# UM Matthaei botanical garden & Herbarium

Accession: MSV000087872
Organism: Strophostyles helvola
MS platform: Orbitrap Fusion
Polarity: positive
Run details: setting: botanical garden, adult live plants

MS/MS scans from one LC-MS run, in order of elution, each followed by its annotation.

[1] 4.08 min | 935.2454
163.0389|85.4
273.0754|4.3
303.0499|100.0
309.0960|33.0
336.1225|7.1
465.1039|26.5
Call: C42H47O24+; most likely C42H46O24 as [M+H]+. No structure assigned.
Structure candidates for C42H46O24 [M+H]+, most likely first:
  CC1OC(OCC2OC(Oc3c(-c4ccc(O)c(O)c4)oc4cc(OC5OC(CO)C(O)C(O)C5O)cc(O)c4c3=O)C(O)C(O)C2O)C(O)C(O)C1OC(=O)C=Cc1ccc(O)c(O)c1 (in silico), p=7%
  CC1OC(Oc2c(-c3ccc(O)c(O)c3)oc3cc(OC4OC(CO)C(O)C(O)C4O)cc(O)c3c2=O)C(OC2OC(COC(=O)C=Cc3ccc(O)c(O)c3)C(O)C(O)C2O)C(O)C1O (in silico), p=3%
  none of these, p=90%
Assigned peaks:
  465.1039 C21H21O12+
  309.0960 C15H17O7+
  303.0499 C15H11O7+
  273.0754 C15H13O5+
  163.0389 C9H7O3+

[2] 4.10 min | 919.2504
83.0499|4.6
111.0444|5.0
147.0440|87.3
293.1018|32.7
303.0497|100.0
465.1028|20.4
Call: Ion formula C42H47O23+; adduct and structure open.
Assigned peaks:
  465.1028 C21H21O12+
  303.0497 C15H11O7+
  293.1018 C15H17O6+
  147.0440 C9H7O2+
  111.0444 C6H7O2+
  83.0499 C5H7O+

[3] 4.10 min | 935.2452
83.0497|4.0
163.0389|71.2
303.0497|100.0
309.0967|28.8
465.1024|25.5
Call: Ion formula C42H47O24+; adduct and structure open. Class: Flavonoids.
Assigned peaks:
  465.1024 C21H21O12+
  309.0967 C15H17O7+
  303.0497 C15H11O7+
  163.0389 C9H7O3+
  83.0497 C5H7O+

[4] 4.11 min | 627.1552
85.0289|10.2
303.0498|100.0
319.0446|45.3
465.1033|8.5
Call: C27H31O17+; most likely C27H30O17 as [M+H]+. No structure assigned.
Assigned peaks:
  465.1033 C21H21O12+
  319.0446 C15H11O8+
  303.0498 C15H11O7+
  85.0289 C4H5O2+

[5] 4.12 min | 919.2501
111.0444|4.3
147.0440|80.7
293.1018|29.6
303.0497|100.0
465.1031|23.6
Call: Ion formula C42H47O23+; adduct and structure open.
Assigned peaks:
  465.1031 C21H21O12+
  303.0497 C15H11O7+
  293.1018 C15H17O6+
  147.0440 C9H7O2+
  111.0444 C6H7O2+

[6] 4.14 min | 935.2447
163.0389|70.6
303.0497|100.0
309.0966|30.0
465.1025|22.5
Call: Ion formula C42H47O24+; adduct and structure open. Class: Flavonoids.
Assigned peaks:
  465.1025 C21H21O12+
  309.0966 C15H17O7+
  303.0497 C15H11O7+
  163.0389 C9H7O3+

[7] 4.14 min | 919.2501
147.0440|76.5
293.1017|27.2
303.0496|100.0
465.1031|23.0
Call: Ion formula C42H47O23+; adduct and structure open.
Assigned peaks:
  465.1031 C21H21O12+
  303.0496 C15H11O7+
  293.1017 C15H17O6+
  147.0440 C9H7O2+

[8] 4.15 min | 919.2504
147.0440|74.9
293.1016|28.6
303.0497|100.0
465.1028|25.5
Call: Ion formula C42H47O23+; adduct and structure open. Class: Flavonoids.
Assigned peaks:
  465.1028 C21H21O12+
  303.0497 C15H11O7+
  293.1016 C15H17O6+
  147.0440 C9H7O2+

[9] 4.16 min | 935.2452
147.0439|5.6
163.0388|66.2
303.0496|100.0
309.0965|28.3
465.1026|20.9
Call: Ion formula C42H47O24+; adduct and structure open.
Assigned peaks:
  465.1026 C21H21O12+
  309.0965 C15H17O7+
  303.0496 C15H11O7+
  163.0388 C9H7O3+
  147.0439 C9H7O2+

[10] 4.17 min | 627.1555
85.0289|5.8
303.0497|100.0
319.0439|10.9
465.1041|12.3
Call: Quercetin 3-O-sophoroside, O=c1c(OC2OC(CO)C(O)C(O)C2OC2OC(CO)C(O)C(O)C2O)c(-c2ccc(O)c(O)c2)oc2cc(O)cc(O)c12 or a close isomer (C27H30O17, [M+H]+).
Structure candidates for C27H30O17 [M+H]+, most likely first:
  q-Gal-glu, O=c1c(OC2OC(CO)C(O)C(O)C2O)c(-c2ccc(O)c(O)c2)oc2cc(OC3OC(CO)C(O)C(O)C3O)cc(O)c12, p=24%
  Quercetin 3-gentiobioside, O=c1c(OC2OC(COC3OC(CO)C(O)C(O)C3O)C(O)C(O)C2O)c(-c2ccc(O)c(O)c2)oc2cc(O)cc(O)c12, p=7%
  Quercetin 3-O-sophoroside, O=c1c(OC2OC(CO)C(O)C(O)C2OC2OC(CO)C(O)C(O)C2O)c(-c2ccc(O)c(O)c2)oc2cc(O)cc(O)c12, p=7%
  Quercetin-3,4'-O-di-beta-glucoside, O=c1c(OC2OC(CO)C(O)C(O)C2O)c(-c2ccc(OC3OC(CO)C(O)C(O)C3O)c(O)c2)oc2cc(O)cc(O)c12, p=4%
  Quercetin 3-beta-laminaribioside, O=c1c(OC2OC(CO)C(O)C(OC3OC(CO)C(O)C(O)C3O)C2O)c(-c2ccc(O)c(O)c2)oc2cc(O)cc(O)c12, p=4%
  none of these, p=54%
Assigned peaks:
  465.1041 C21H21O12+
  303.0497 C15H11O7+
  85.0289 C4H5O2+

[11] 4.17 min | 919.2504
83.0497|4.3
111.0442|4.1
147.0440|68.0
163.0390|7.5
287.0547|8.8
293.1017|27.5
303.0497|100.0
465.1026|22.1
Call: Ion formula C42H47O23+; adduct and structure open.
Assigned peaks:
  465.1026 C21H21O12+
  303.0497 C15H11O7+
  293.1017 C15H17O6+
  287.0547 C15H11O6+
  163.0390 C9H7O3+
  147.0440 C9H7O2+
  111.0442 C6H7O2+
  83.0497 C5H7O+

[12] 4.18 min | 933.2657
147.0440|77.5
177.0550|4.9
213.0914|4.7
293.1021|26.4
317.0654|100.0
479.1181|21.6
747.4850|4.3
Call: Ion formula C43H49O23+; adduct and structure open.
Assigned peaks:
  479.1181 C22H23O12+
  317.0654 C16H13O7+
  293.1021 C15H17O6+
  213.0914 C14H13O2+
  177.0550 C10H9O3+
  147.0440 C9H7O2+

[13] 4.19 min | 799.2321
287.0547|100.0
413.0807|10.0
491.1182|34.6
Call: No annotation.

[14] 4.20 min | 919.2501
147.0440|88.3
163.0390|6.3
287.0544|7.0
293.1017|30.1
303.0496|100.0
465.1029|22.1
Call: Ion formula C42H47O23+; adduct and structure open.
Assigned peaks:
  465.1029 C21H21O12+
  303.0496 C15H11O7+
  293.1017 C15H17O6+
  287.0544 C15H11O6+
  163.0390 C9H7O3+
  147.0440 C9H7O2+

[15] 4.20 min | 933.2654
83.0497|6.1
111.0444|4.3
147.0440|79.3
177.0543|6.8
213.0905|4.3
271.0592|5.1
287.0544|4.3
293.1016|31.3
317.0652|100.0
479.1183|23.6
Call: Ion formula C43H49O23+; adduct and structure open.
Assigned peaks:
  479.1183 C22H23O12+
  317.0652 C16H13O7+
  293.1016 C15H17O6+
  287.0544 C15H11O6+
  213.0905 C14H13O2+
  177.0543 C10H9O3+
  147.0440 C9H7O2+
  111.0444 C6H7O2+
  83.0497 C5H7O+

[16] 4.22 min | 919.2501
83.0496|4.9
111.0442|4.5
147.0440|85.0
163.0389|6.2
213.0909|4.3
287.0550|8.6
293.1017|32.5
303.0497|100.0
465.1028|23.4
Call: Ion formula C42H47O23+; adduct and structure open.
Assigned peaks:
  465.1028 C21H21O12+
  303.0497 C15H11O7+
  293.1017 C15H17O6+
  287.0550 C15H11O6+
  213.0909 C14H13O2+
  163.0389 C9H7O3+
  147.0440 C9H7O2+
  111.0442 C6H7O2+
  83.0496 C5H7O+

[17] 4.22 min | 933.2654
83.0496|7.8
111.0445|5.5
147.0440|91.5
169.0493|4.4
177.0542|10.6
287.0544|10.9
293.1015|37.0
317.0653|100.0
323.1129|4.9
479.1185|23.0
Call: Ion formula C43H49O23+; adduct and structure open.
Assigned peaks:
  479.1185 C22H23O12+
  323.1129 C16H19O7+
  317.0653 C16H13O7+
  293.1015 C15H17O6+
  287.0544 C15H11O6+
  177.0542 C10H9O3+
  169.0493 C8H9O4+
  147.0440 C9H7O2+
  111.0445 C6H7O2+
  83.0496 C5H7O+

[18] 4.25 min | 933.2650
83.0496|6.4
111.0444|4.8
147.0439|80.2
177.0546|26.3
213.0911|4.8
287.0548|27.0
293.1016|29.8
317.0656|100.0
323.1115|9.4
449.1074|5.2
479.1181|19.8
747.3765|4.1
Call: Ion formula C43H49O23+; adduct and structure open. Class: Flavonoids.
Assigned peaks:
  479.1181 C22H23O12+
  449.1074 C21H21O11+
  317.0656 C16H13O7+
  293.1016 C15H17O6+
  287.0548 C15H11O6+
  213.0911 C14H13O2+
  177.0546 C10H9O3+
  147.0439 C9H7O2+
  111.0444 C6H7O2+
  83.0496 C5H7O+

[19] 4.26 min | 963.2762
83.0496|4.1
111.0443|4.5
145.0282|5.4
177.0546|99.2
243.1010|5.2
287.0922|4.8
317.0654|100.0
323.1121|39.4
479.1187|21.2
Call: Ion formula C44H51O24+; adduct and structure open.
Assigned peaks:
  479.1187 C22H23O12+
  323.1121 C16H19O7+
  317.0654 C16H13O7+
  287.0922 C16H15O5+
  243.1010 C15H15O3+
  177.0546 C10H9O3+
  145.0282 C9H5O2+
  111.0443 C6H7O2+
  83.0496 C5H7O+

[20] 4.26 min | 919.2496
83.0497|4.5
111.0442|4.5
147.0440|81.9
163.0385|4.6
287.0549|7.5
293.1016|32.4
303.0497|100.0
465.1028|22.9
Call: Ion formula C42H47O23+; adduct and structure open.
Assigned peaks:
  465.1028 C21H21O12+
  303.0497 C15H11O7+
  293.1016 C15H17O6+
  287.0549 C15H11O6+
  163.0385 C9H7O3+
  147.0440 C9H7O2+
  111.0442 C6H7O2+
  83.0497 C5H7O+

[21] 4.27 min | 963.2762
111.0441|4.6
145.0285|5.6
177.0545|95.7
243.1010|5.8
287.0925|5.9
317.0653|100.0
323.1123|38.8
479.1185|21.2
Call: Ion formula C44H51O24+; adduct and structure open.
Assigned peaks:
  479.1185 C22H23O12+
  323.1123 C16H19O7+
  317.0653 C16H13O7+
  287.0925 C16H15O5+
  243.1010 C15H15O3+
  177.0545 C10H9O3+
  145.0285 C9H5O2+
  111.0441 C6H7O2+

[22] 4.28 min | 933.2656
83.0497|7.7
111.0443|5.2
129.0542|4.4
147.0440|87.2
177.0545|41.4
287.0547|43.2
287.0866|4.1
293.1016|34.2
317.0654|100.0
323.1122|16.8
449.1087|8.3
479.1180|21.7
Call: Ion formula C43H49O23+; adduct and structure open.
Assigned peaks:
  479.1180 C22H23O12+
  449.1087 C21H21O11+
  323.1122 C16H19O7+
  317.0654 C16H13O7+
  293.1016 C15H17O6+
  287.0547 C15H11O6+
  177.0545 C10H9O3+
  147.0440 C9H7O2+
  129.0542 C6H9O3+
  111.0443 C6H7O2+
  83.0497 C5H7O+

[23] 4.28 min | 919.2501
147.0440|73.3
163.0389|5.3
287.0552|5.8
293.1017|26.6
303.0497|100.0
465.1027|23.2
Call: Ion formula C42H47O23+; adduct and structure open.
Assigned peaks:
  465.1027 C21H21O12+
  303.0497 C15H11O7+
  293.1017 C15H17O6+
  287.0552 C15H11O6+
  163.0389 C9H7O3+
  147.0440 C9H7O2+

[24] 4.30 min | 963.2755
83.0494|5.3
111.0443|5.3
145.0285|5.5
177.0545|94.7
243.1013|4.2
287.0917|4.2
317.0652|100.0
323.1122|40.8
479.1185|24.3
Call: C44H51O24+; most likely C44H50O24 as [M+H]+. No structure assigned.
Structure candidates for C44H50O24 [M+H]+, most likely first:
  COc1cc(C=CC(=O)OC2C(C)OC(OCC3OC(Oc4c(-c5ccc(O)c(OC)c5)oc5cc(OC6OC(CO)C(O)C(O)C6O)cc(O)c5c4=O)C(O)C(O)C3O)C(O)C2O)ccc1O (in silico), p=15%
  COc1cc(C=CC(=O)OCC2OC(OC3C(Oc4c(-c5ccc(O)c(OC)c5)oc5cc(O)cc(O)c5c4=O)OC(COC4OC(C)C(O)C(O)C4O)C(O)C3O)C(O)C(O)C2O)ccc1O, p=6%
  COc1cc(C=CC(=O)OCC2OC(OC3C(Oc4c(-c5ccc(O)c(OC)c5)oc5cc(OC6OC(C)C(O)C(O)C6O)cc(O)c5c4=O)OC(CO)C(O)C3O)C(O)C(O)C2O)ccc1O, p=5%
  none of these, p=74%
Assigned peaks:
  479.1185 C22H23O12+
  323.1122 C16H19O7+
  317.0652 C16H13O7+
  287.0917 C16H15O5+
  243.1013 C15H15O3+
  177.0545 C10H9O3+
  145.0285 C9H5O2+
  111.0443 C6H7O2+
  83.0494 C5H7O+

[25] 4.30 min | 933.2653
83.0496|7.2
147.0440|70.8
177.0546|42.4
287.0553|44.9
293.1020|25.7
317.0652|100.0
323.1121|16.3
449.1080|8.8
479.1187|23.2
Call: Ion formula C43H49O23+; adduct and structure open. Class: Flavonoids.
Assigned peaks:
  479.1187 C22H23O12+
  449.1080 C21H21O11+
  323.1121 C16H19O7+
  317.0652 C16H13O7+
  293.1020 C15H17O6+
  287.0553 C15H11O6+
  177.0546 C10H9O3+
  147.0440 C9H7O2+
  83.0496 C5H7O+

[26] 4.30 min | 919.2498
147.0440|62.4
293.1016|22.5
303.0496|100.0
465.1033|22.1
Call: Ion formula C42H47O23+; adduct and structure open.
Assigned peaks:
  465.1033 C21H21O12+
  303.0496 C15H11O7+
  293.1016 C15H17O6+
  147.0440 C9H7O2+

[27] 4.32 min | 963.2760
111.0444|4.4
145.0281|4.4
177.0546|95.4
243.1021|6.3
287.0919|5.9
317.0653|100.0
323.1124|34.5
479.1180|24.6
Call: Ion formula C44H51O24+; adduct and structure open.
Assigned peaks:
  479.1180 C22H23O12+
  323.1124 C16H19O7+
  317.0653 C16H13O7+
  287.0919 C16H15O5+
  243.1021 C15H15O3+
  177.0546 C10H9O3+
  145.0281 C9H5O2+
  111.0444 C6H7O2+

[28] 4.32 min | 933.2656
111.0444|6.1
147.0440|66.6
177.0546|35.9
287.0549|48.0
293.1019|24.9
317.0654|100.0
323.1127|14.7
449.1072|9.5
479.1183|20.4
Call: Ion formula C43H49O23+; adduct and structure open.
Assigned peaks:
  479.1183 C22H23O12+
  449.1072 C21H21O11+
  323.1127 C16H19O7+
  317.0654 C16H13O7+
  293.1019 C15H17O6+
  287.0549 C15H11O6+
  177.0546 C10H9O3+
  147.0440 C9H7O2+
  111.0444 C6H7O2+

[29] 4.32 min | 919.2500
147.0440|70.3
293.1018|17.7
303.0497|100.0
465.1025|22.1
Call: Ion formula C42H47O23+; adduct and structure open.
Assigned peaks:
  465.1025 C21H21O12+
  303.0497 C15H11O7+
  293.1018 C15H17O6+
  147.0440 C9H7O2+

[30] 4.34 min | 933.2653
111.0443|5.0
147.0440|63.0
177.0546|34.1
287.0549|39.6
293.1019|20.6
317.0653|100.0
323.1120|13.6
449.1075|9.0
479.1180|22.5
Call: Ion formula C43H49O23+; adduct and structure open.
Assigned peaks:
  479.1180 C22H23O12+
  449.1075 C21H21O11+
  323.1120 C16H19O7+
  317.0653 C16H13O7+
  293.1019 C15H17O6+
  287.0549 C15H11O6+
  177.0546 C10H9O3+
  147.0440 C9H7O2+
  111.0443 C6H7O2+
